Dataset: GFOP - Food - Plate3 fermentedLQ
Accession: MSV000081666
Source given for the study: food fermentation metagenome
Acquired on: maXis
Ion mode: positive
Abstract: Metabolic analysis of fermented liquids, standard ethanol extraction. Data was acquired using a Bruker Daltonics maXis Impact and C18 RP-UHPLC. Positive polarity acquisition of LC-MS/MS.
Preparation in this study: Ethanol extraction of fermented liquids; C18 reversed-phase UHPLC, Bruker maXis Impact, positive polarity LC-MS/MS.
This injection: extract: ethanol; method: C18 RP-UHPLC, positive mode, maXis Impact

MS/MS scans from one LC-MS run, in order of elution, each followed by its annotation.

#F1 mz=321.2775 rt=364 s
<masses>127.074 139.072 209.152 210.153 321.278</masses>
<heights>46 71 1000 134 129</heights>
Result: No confident match or formula.

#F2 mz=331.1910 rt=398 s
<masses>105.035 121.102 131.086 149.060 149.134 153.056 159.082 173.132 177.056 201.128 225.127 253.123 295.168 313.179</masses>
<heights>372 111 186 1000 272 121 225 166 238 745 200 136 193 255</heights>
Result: Composition C20H27O4+; not identified further.
Annotated peaks: 253.123: C17H17O2+; 201.128: C14H17O+; 177.056: C10H9O3+; 159.082: C11H11O+; 153.056: C8H9O3+; 149.134: C11H17+; 149.060: C9H9O2+; 131.086: C10H11+; 121.102: C9H13+; 105.035: C7H5O+

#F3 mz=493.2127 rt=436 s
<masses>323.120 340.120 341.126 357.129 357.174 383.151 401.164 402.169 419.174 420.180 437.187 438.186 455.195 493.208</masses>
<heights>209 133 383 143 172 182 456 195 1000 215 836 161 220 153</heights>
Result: Formula C24H25FN8O3 ([M+H]+), rings plus double bonds: 16. No structure assigned.
Annotated peaks: 438.186: C22H23FN6O3+•; 357.129: C20H14FN6+; 341.126: C18H13N8+

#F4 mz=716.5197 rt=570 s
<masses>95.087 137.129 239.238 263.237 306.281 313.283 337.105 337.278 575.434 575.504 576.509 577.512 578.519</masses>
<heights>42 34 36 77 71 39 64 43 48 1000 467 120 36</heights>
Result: Composition C39H75NO8P+; not identified further. Class: Glycerophospholipids.
Annotated peaks: 575.504: C37H67O4+; 337.278: C21H37O3+; 306.281: C20H36NO+; 95.087: C7H11+

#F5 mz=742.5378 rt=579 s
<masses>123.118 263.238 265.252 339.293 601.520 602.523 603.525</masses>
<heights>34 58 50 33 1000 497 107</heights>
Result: Fragments are those of a phosphatidylethanolamine. Mass fits PE 36:3, C41H76NO8P, as [M+H]+.
Annotated peaks: 601.520: C39H69O4+; 263.238: C18H31O+

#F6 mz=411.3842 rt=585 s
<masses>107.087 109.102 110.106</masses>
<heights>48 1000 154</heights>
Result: Composition C26H51O3+; not identified further. Class: Fatty Acyls.
Annotated peaks: 109.102: C8H13+
